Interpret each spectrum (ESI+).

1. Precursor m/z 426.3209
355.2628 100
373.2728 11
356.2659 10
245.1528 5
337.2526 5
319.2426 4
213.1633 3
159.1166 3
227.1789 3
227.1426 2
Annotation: [M+NH4]+ of cholic acid (C24H40O5); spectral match. C1(O)CC2CC(O)CCC2(C)C2CC(O)C3(C)C(C(C)CCC(=O)O)CCC3C12 No standard was run, so an isomer is possible. Belongs to Steroids and steroid derivatives. Observed at 5.8 min.
Peak formulas, by exact mass: 159.1166 C12H15+; 227.1426 C16H19O+ (loss of C8H25NO4); 227.1789 C17H23+ (loss of C7H21NO5); 337.2526 C24H33O+ (loss of H11NO4); 355.2628 C24H35O2+ (loss of H9NO3); 373.2728 C24H37O3+ (loss of 2 H2O + NH3)

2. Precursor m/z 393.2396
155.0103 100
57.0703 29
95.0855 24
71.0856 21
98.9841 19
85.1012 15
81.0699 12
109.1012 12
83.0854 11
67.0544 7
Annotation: Composition C19H38O6P+; not identified further. Class: Glycerophospholipids. Observed at 12.1 min.
Peak formulas, by exact mass: 57.0703 C4H9+; 67.0544 C5H7+; 71.0856 C5H11+; 81.0699 C6H9+; 83.0854 C6H11+; 85.1012 C6H13+; 95.0855 C7H11+; 98.9841 H4O4P+; 109.1012 C8H13+; 155.0103 C3H8O5P+
Structure candidates for C19H37O6P [M+H]+, most likely first: CPA(16:0/0:0), CCCCCCCCCCCCCCCC(=O)OCC1COP(=O)(O)O1 (0.30); other (0.70)

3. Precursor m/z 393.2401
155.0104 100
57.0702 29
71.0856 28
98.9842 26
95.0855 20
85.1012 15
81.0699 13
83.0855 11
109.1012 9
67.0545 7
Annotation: Composition C19H38O6P+; not identified further. Class: Glycerophospholipids. Observed at 12.2 min.
Peak formulas, by exact mass: 57.0702 C4H9+; 67.0545 C5H7+; 71.0856 C5H11+; 81.0699 C6H9+; 83.0855 C6H11+; 85.1012 C6H13+; 95.0855 C7H11+; 98.9842 H4O4P+; 109.1012 C8H13+; 155.0104 C3H8O5P+
Structure candidates for C19H37O6P [M+H]+, most likely first: CPA(16:0/0:0), CCCCCCCCCCCCCCCC(=O)OCC1COP(=O)(O)O1 (0.30); other (0.70)

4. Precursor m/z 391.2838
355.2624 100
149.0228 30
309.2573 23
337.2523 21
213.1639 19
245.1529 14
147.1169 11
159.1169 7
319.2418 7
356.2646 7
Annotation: Composition C24H39O4+; not identified further. Class: Steroids and steroid derivatives. Observed at 5.8 min.
Peak formulas, by exact mass: 147.1169 C11H15+; 149.0228 C8H5O3+; 159.1169 C12H15+; 213.1639 C16H21+ (loss of C8H18O4); 245.1529 C16H21O2+ (loss of C8H18O2); 309.2573 C23H33+ (loss of CH6O4); 319.2418 C24H31+ (loss of H8O4); 337.2523 C24H33O+ (loss of 3 H2O); 355.2624 C24H35O2+ (loss of 2 H2O)

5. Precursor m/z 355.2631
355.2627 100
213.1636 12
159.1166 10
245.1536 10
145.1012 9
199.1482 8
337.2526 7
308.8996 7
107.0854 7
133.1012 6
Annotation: Composition C24H35O2+; not identified further. Class: Steroids and steroid derivatives. May be an in-source fragment. Observed at 6.6 min.
Peak formulas, by exact mass: 107.0854 C8H11+; 133.1012 C10H13+; 145.1012 C11H13+; 159.1166 C12H15+ (loss of C12H20O2); 199.1482 C15H19+ (loss of C9H16O2); 213.1636 C16H21+ (loss of C8H14O2); 245.1536 C16H21O2+ (loss of C8H14); 337.2526 C24H33O+ (loss of H2O); 355.2627 C24H35O2+ precursor

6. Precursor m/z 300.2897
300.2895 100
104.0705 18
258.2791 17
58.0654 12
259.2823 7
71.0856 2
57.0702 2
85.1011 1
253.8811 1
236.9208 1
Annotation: Composition C18H38NO2+; not identified further. Observed at 6.4 min.
Peak formulas, by exact mass: 57.0702 C4H9+; 58.0654 C3H8N+; 71.0856 C5H11+; 85.1011 C6H13+; 104.0705 C4H10NO2+ (loss of C14H28); 258.2791 C16H36NO+ (loss of C2H2O); 300.2895 C18H38NO2+ precursor

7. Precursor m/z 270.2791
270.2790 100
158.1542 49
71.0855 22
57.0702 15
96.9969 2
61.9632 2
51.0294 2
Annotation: Ion C17H36NO+, likely [M+H]+ of C17H35NO; structure open. Observed at 8.7 min.
Peak formulas, by exact mass: 57.0702 C4H9+; 71.0855 C5H11+ (loss of C12H25NO); 158.1542 C9H20NO+ (loss of C8H16); 270.2790 C17H36NO+ precursor
Structure candidates for C17H35NO [M+H]+, most likely first: N,N-bis(2-ethylhexyl)formamide, CCCCC(CC)CN(C=O)CC(CC)CCCC (0.28); N,N-dioctylformamide, CCCCCCCCN(C=O)CCCCCCCC (0.06); N-octylnonanamide, CCCCCCCCNC(=O)CCCCCCCC (0.04); other (0.62)

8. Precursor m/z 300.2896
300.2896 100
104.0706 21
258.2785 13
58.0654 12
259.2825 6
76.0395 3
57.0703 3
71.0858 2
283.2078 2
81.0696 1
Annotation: Composition C18H38NO2+; not identified further. Observed at 6.5 min.
Peak formulas, by exact mass: 57.0703 C4H9+; 58.0654 C3H8N+; 71.0858 C5H11+; 76.0395 C2H6NO2+; 81.0696 C6H9+; 104.0706 C4H10NO2+ (loss of C14H28); 258.2785 C16H36NO+ (loss of C2H2O); 300.2896 C18H38NO2+ precursor

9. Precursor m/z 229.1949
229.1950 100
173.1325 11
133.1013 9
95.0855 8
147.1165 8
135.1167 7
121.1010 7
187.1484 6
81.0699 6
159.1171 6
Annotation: Composition C17H25+; not identified further. Observed at 6.7 min.
Peak formulas, by exact mass: 81.0699 C6H9+ (loss of C11H16); 95.0855 C7H11+ (loss of C10H14); 121.1010 C9H13+ (loss of C8H12); 133.1013 C10H13+ (loss of C7H12); 135.1167 C10H15+ (loss of C7H10); 147.1165 C11H15+ (loss of C6H10); 159.1171 C12H15+ (loss of C5H10); 173.1325 C13H17+ (loss of C4H8); 187.1484 C14H19+ (loss of C3H6); 229.1950 C17H25+ precursor

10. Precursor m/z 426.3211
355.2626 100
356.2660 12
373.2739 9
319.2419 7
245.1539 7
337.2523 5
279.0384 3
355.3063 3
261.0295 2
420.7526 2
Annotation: [M+NH4]+ of cholic acid (C24H40O5); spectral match. CC(CCC(=O)O)C1CCC2C3C(O)CC4CC(O)CCC4(C)C3CC(O)C12C. (Lipids and lipid-like molecules > Steroids and steroid derivatives). Observed at 6.0 min.
Peak formulas, by exact mass: 337.2523 C24H33O+ (loss of H11NO4); 355.2626 C24H35O2+ (loss of H9NO3)

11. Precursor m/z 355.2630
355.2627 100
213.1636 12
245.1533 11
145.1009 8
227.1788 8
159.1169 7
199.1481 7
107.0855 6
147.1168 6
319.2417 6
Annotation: Composition C24H35O2+; not identified further. Class: Steroids and steroid derivatives. May be an in-source fragment. Observed at 5.9 min.
Peak formulas, by exact mass: 107.0855 C8H11+; 145.1009 C11H13+; 147.1168 C11H15+; 159.1169 C12H15+ (loss of C12H20O2); 199.1481 C15H19+ (loss of C9H16O2); 213.1636 C16H21+ (loss of C8H14O2); 227.1788 C17H23+ (loss of C7H12O2); 245.1533 C16H21O2+ (loss of C8H14); 319.2417 C24H31+ (loss of 2 H2O); 355.2627 C24H35O2+ precursor

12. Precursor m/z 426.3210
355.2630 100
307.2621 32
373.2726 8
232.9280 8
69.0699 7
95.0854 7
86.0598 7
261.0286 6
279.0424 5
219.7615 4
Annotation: Composition C24H44NO5+; not identified further. Class: Steroids and steroid derivatives. Observed at 6.5 min.
Peak formulas, by exact mass: 69.0699 C5H9+; 95.0854 C7H11+; 307.2621 C20H35O2+ (loss of C4H9NO3); 355.2630 C24H35O2+ (loss of H9NO3); 373.2726 C24H37O3+ (loss of 2 H2O + NH3)

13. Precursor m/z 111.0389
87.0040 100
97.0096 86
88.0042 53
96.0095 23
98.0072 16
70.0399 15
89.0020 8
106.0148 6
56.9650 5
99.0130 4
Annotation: Unknown. Observed at 12.2 min.

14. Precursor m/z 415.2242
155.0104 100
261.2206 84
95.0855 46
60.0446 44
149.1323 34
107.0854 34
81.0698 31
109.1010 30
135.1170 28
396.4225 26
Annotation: Composition C21H36O6P+; not identified further. Another ion of the same compound would help confirm this. Observed at 7.4 min.
Peak formulas, by exact mass: 81.0698 C6H9+; 95.0855 C7H11+; 107.0854 C8H11+; 109.1010 C8H13+; 135.1170 C10H15+; 149.1323 C11H17+; 155.0104 C3H8O5P+; 261.2206 C18H29O+ (loss of C3H7O5P)

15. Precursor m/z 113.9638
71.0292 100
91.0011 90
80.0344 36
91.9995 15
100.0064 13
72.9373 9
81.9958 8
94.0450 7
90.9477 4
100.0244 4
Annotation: Not annotated. Observed at 12.3 min.

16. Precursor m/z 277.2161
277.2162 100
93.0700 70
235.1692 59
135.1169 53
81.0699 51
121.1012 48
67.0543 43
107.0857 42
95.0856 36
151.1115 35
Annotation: Composition C18H29O2+; not identified further. Observed at 7.3 min.
Peak formulas, by exact mass: 67.0543 C5H7+; 81.0699 C6H9+ (loss of C12H20O2); 93.0700 C7H9+ (loss of C11H20O2); 95.0856 C7H11+ (loss of C11H18O2); 107.0857 C8H11+ (loss of C10H18O2); 121.1012 C9H13+ (loss of C9H16O2); 135.1169 C10H15+ (loss of C8H14O2); 151.1115 C10H15O+ (loss of C8H14O); 235.1692 C15H23O2+ (loss of C3H6); 277.2162 C18H29O2+ precursor

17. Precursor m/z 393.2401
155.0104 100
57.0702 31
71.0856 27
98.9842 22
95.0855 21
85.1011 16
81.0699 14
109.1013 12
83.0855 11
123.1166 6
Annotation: Composition C19H38O6P+; not identified further. Class: Glycerophospholipids. Observed at 12.3 min.
Peak formulas, by exact mass: 57.0702 C4H9+; 71.0856 C5H11+; 81.0699 C6H9+; 83.0855 C6H11+; 85.1011 C6H13+; 95.0855 C7H11+; 98.9842 H4O4P+; 109.1013 C8H13+; 123.1166 C9H15+; 155.0104 C3H8O5P+
Structure candidates for C19H37O6P [M+H]+, most likely first: CPA(16:0/0:0), CCCCCCCCCCCCCCCC(=O)OCC1COP(=O)(O)O1 (0.30); other (0.70)

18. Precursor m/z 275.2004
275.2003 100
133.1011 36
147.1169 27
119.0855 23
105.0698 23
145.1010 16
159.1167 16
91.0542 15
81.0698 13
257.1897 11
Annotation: Composition C18H27O2+; not identified further. Class: Fatty Acyls. Observed at 6.0 min.
Peak formulas, by exact mass: 81.0698 C6H9+ (loss of C12H18O2); 91.0542 C7H7+ (loss of C11H20O2); 105.0698 C8H9+ (loss of C10H18O2); 119.0855 C9H11+ (loss of C9H16O2); 133.1011 C10H13+ (loss of C8H14O2); 145.1010 C11H13+ (loss of C7H14O2); 147.1169 C11H15+ (loss of C7H12O2); 159.1167 C12H15+ (loss of C6H12O2); 257.1897 C18H25O+ (loss of H2O); 275.2003 C18H27O2+ precursor

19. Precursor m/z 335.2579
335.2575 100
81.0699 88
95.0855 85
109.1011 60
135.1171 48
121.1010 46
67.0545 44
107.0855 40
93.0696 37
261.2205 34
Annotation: Composition C21H35O3+; not identified further. Observed at 7.3 min.
Peak formulas, by exact mass: 67.0545 C5H7+; 81.0699 C6H9+; 93.0696 C7H9+; 95.0855 C7H11+; 107.0855 C8H11+; 109.1011 C8H13+; 121.1010 C9H13+; 135.1171 C10H15+; 261.2205 C18H29O+ (loss of C3H6O2); 335.2575 C21H35O3+ precursor

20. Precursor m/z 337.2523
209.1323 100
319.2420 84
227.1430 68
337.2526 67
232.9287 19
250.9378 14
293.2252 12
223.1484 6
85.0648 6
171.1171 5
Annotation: Tentative composition C24H33O+. May be an in-source fragment. Observed at 5.8 min.
Peak formulas, by exact mass: 85.0648 C5H9O+; 171.1171 C13H15+ (loss of C11H18O); 209.1323 C16H17+ (loss of C8H16O); 223.1484 C17H19+ (loss of C7H14O); 227.1430 C16H19O+ (loss of C8H14); 319.2420 C24H31+ (loss of H2O); 337.2526 C24H33O+ precursor

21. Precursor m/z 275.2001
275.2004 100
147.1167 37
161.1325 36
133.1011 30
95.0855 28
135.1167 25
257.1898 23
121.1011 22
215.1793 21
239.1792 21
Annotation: Composition C18H27O2+; not identified further. Class: Fatty Acyls. Observed at 6.6 min.
Peak formulas, by exact mass: 95.0855 C7H11+ (loss of C11H16O2); 121.1011 C9H13+ (loss of C9H14O2); 133.1011 C10H13+ (loss of C8H14O2); 135.1167 C10H15+ (loss of C8H12O2); 147.1167 C11H15+ (loss of C7H12O2); 161.1325 C12H17+ (loss of C6H10O2); 215.1793 C16H23+ (loss of C2H4O2); 239.1792 C18H23+ (loss of 2 H2O); 257.1898 C18H25O+ (loss of H2O); 275.2004 C18H27O2+ precursor

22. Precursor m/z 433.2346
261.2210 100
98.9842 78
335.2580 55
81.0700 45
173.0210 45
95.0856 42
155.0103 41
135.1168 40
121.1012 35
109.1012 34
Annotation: Ion C21H38O7P+, likely [M+H]+ of C21H37O7P; structure open. Class: Glycerophospholipids. Observed at 7.2 min.
Peak formulas, by exact mass: 81.0700 C6H9+; 95.0856 C7H11+; 98.9842 H4O4P+; 109.1012 C8H13+; 121.1012 C9H13+; 135.1168 C10H15+; 155.0103 C3H8O5P+; 173.0210 C3H10O6P+; 261.2210 C18H29O+ (loss of C3H9O6P); 335.2580 C21H35O3+ (loss of H3PO4)

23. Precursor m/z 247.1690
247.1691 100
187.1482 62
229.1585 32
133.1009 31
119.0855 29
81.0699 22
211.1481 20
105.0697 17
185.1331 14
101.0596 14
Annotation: Composition C16H23O2+; not identified further. Observed at 6.8 min.
Peak formulas, by exact mass: 81.0699 C6H9+ (loss of C10H14O2); 101.0596 C5H9O2+ (loss of C11H14); 105.0697 C8H9+ (loss of C8H14O2); 119.0855 C9H11+ (loss of C7H12O2); 133.1009 C10H13+ (loss of C6H10O2); 185.1331 C14H17+ (loss of C2H6O2); 187.1482 C14H19+ (loss of C2H4O2); 211.1481 C16H19+ (loss of 2 H2O); 229.1585 C16H21O+ (loss of H2O); 247.1691 C16H23O2+ precursor

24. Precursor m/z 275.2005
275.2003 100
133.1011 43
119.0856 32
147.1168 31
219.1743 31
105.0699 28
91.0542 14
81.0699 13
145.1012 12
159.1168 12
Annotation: Composition C18H27O2+; not identified further. Class: Fatty Acyls. Observed at 6.9 min.
Peak formulas, by exact mass: 81.0699 C6H9+ (loss of C12H18O2); 91.0542 C7H7+ (loss of C11H20O2); 105.0699 C8H9+ (loss of C10H18O2); 119.0856 C9H11+ (loss of C9H16O2); 133.1011 C10H13+ (loss of C8H14O2); 145.1012 C11H13+ (loss of C7H14O2); 147.1168 C11H15+ (loss of C7H12O2); 159.1168 C12H15+ (loss of C6H12O2); 219.1743 C15H23O+ (loss of C3H4O); 275.2003 C18H27O2+ precursor

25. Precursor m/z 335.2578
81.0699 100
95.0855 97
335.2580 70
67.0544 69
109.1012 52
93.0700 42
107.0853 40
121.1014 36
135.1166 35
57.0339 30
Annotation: Composition C21H35O3+; not identified further. Observed at 7.0 min.
Peak formulas, by exact mass: 57.0339 C3H5O+; 67.0544 C5H7+; 81.0699 C6H9+; 93.0700 C7H9+; 95.0855 C7H11+; 107.0853 C8H11+; 109.1012 C8H13+; 121.1014 C9H13+; 135.1166 C10H15+; 335.2580 C21H35O3+ precursor

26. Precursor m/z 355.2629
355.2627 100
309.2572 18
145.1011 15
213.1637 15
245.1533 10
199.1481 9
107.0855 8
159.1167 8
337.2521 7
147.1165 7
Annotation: Composition C24H35O2+; not identified further. Class: Steroids and steroid derivatives. Observed at 6.2 min.
Peak formulas, by exact mass: 107.0855 C8H11+; 145.1011 C11H13+; 147.1165 C11H15+; 159.1167 C12H15+ (loss of C12H20O2); 199.1481 C15H19+ (loss of C9H16O2); 213.1637 C16H21+ (loss of C8H14O2); 245.1533 C16H21O2+ (loss of C8H14); 309.2572 C23H33+ (loss of CH2O2); 337.2521 C24H33O+ (loss of H2O); 355.2627 C24H35O2+ precursor

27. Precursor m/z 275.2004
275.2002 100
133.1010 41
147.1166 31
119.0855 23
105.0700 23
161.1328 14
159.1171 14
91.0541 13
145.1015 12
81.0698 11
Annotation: Composition C18H27O2+; not identified further. Class: Fatty Acyls. Observed at 6.1 min.
Peak formulas, by exact mass: 81.0698 C6H9+ (loss of C12H18O2); 91.0541 C7H7+ (loss of C11H20O2); 105.0700 C8H9+ (loss of C10H18O2); 119.0855 C9H11+ (loss of C9H16O2); 133.1010 C10H13+ (loss of C8H14O2); 145.1015 C11H13+ (loss of C7H14O2); 147.1166 C11H15+ (loss of C7H12O2); 159.1171 C12H15+ (loss of C6H12O2); 161.1328 C12H17+ (loss of C6H10O2); 275.2002 C18H27O2+ precursor

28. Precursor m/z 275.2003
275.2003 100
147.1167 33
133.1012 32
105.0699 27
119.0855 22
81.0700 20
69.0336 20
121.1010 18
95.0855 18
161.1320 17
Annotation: Composition C18H27O2+; not identified further. Class: Fatty Acyls. Observed at 6.8 min.
Peak formulas, by exact mass: 69.0336 C4H5O+; 81.0700 C6H9+ (loss of C12H18O2); 95.0855 C7H11+ (loss of C11H16O2); 105.0699 C8H9+ (loss of C10H18O2); 119.0855 C9H11+ (loss of C9H16O2); 121.1010 C9H13+ (loss of C9H14O2); 133.1012 C10H13+ (loss of C8H14O2); 147.1167 C11H15+ (loss of C7H12O2); 161.1320 C12H17+ (loss of C6H10O2); 275.2003 C18H27O2+ precursor

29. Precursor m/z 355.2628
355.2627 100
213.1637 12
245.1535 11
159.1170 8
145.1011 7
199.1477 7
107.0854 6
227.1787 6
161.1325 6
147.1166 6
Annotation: Composition C24H35O2+; not identified further. Class: Steroids and steroid derivatives. Observed at 5.8 min.
Peak formulas, by exact mass: 107.0854 C8H11+; 145.1011 C11H13+; 147.1166 C11H15+; 159.1170 C12H15+ (loss of C12H20O2); 161.1325 C12H17+ (loss of C12H18O2); 199.1477 C15H19+ (loss of C9H16O2); 213.1637 C16H21+ (loss of C8H14O2); 227.1787 C17H23+ (loss of C7H12O2); 245.1535 C16H21O2+ (loss of C8H14); 355.2627 C24H35O2+ precursor

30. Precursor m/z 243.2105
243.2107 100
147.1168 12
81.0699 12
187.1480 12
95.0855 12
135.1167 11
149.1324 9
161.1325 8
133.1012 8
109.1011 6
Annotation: Composition C18H27+; not identified further. Observed at 6.7 min.
Peak formulas, by exact mass: 81.0699 C6H9+ (loss of C12H18); 95.0855 C7H11+ (loss of C11H16); 109.1011 C8H13+ (loss of C10H14); 133.1012 C10H13+ (loss of C8H14); 135.1167 C10H15+ (loss of C8H12); 147.1168 C11H15+ (loss of C7H12); 149.1324 C11H17+ (loss of C7H10); 161.1325 C12H17+ (loss of C6H10); 187.1480 C14H19+ (loss of C4H8); 243.2107 C18H27+ precursor

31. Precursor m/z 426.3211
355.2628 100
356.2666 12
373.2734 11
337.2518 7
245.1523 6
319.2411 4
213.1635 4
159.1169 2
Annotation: C24H40O5, seen as [M+NH4]+. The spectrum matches cholic acid, CC(CCC(=O)O)C1CCC2C3C(O)CC4CC(O)CCC4(C)C3CC(O)C12C (MSI level 2). Stereochemistry is not determined. Compound class: Lipids and lipid-like molecules > Steroids and steroid derivatives. Observed at 5.9 min.
Peak formulas, by exact mass: 213.1635 C16H21+; 337.2518 C24H33O+ (loss of H11NO4); 355.2628 C24H35O2+ (loss of H9NO3)

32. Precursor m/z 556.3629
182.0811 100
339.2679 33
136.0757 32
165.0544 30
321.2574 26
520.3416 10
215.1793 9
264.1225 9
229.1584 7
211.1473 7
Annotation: [M+H]+ of C33H49NO6: Tyr-DCA, CC(CCC(=O)NC(Cc1ccc(O)cc1)C(=O)O)C1CCC2C3CCC4CC(O)CCC4(C)C3CC(O)C12C, or an isomer much like it. Class: Steroids and steroid derivatives. Observed at 6.0 min.
Peak formulas, by exact mass: 136.0757 C8H10NO+; 165.0544 C9H9O3+; 182.0811 C9H12NO3+; 211.1473 C16H19+; 215.1793 C16H23+; 229.1584 C16H21O+; 264.1225 C14H18NO4+; 321.2574 C24H33+; 339.2679 C24H35O+; 520.3416 C33H46NO4+ (loss of 2 H2O)
Structure candidates for C33H49NO6 [M+H]+, most likely first: Tyr-DCA, CC(CCC(=O)NC(Cc1ccc(O)cc1)C(=O)O)C1CCC2C3CCC4CC(O)CCC4(C)C3CC(O)C12C (0.21); other (0.79)

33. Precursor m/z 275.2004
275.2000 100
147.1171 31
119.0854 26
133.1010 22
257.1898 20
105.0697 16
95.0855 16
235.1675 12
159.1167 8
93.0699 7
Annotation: Composition C18H27O2+; not identified further. Class: Fatty Acyls. Observed at 5.9 min.
Peak formulas, by exact mass: 93.0699 C7H9+ (loss of C11H18O2); 95.0855 C7H11+ (loss of C11H16O2); 105.0697 C8H9+ (loss of C10H18O2); 119.0854 C9H11+ (loss of C9H16O2); 133.1010 C10H13+ (loss of C8H14O2); 147.1171 C11H15+ (loss of C7H12O2); 159.1167 C12H15+ (loss of C6H12O2); 257.1898 C18H25O+ (loss of H2O); 275.2000 C18H27O2+ precursor

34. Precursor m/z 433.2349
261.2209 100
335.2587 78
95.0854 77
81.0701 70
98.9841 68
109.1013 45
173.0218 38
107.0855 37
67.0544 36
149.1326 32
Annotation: Ion C21H38O7P+, likely [M+H]+ of C21H37O7P; structure open. Class: Glycerophospholipids. Observed at 7.0 min.
Peak formulas, by exact mass: 67.0544 C5H7+; 81.0701 C6H9+; 95.0854 C7H11+; 98.9841 H4O4P+; 107.0855 C8H11+; 109.1013 C8H13+; 149.1326 C11H17+; 173.0218 C3H10O6P+; 261.2209 C18H29O+ (loss of C3H9O6P); 335.2587 C21H35O3+ (loss of H3PO4)

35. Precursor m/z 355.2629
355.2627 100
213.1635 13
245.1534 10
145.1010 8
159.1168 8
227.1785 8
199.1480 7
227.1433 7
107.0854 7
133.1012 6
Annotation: Composition C24H35O2+; not identified further. Class: Steroids and steroid derivatives. Observed at 6.1 min.
Peak formulas, by exact mass: 107.0854 C8H11+; 133.1012 C10H13+; 145.1010 C11H13+; 159.1168 C12H15+ (loss of C12H20O2); 199.1480 C15H19+ (loss of C9H16O2); 213.1635 C16H21+ (loss of C8H14O2); 227.1433 C16H19O+ (loss of C8H16O); 227.1785 C17H23+ (loss of C7H12O2); 245.1534 C16H21O2+ (loss of C8H14); 355.2627 C24H35O2+ precursor

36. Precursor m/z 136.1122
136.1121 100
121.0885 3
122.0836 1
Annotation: Composition C9H14N+; not identified further. Observed at 8.9 min.
Peak formulas, by exact mass: 121.0885 C8H11N+•; 136.1121 C9H14N+ precursor

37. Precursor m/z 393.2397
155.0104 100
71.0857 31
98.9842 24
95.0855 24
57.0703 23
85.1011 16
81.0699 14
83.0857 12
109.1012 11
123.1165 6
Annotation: Composition C19H38O6P+; not identified further. Class: Glycerophospholipids. Observed at 12.0 min.
Peak formulas, by exact mass: 57.0703 C4H9+; 71.0857 C5H11+; 81.0699 C6H9+; 83.0857 C6H11+; 85.1011 C6H13+; 95.0855 C7H11+; 98.9842 H4O4P+; 109.1012 C8H13+; 123.1165 C9H15+; 155.0104 C3H8O5P+
Structure candidates for C19H37O6P [M+H]+, most likely first: CPA(16:0/0:0), CCCCCCCCCCCCCCCC(=O)OCC1COP(=O)(O)O1 (0.30); other (0.70)

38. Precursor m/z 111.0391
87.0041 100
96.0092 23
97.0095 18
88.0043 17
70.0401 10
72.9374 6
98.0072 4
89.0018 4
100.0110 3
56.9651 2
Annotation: Unknown. Observed at 12.3 min.

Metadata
Species named by the depositors: Mammalia
MS platform: Q Exactive
Sample: extract: 50% methanol; material: in vitro digested food; method: LC-MS/MS, Q Exactive, DDA
Project: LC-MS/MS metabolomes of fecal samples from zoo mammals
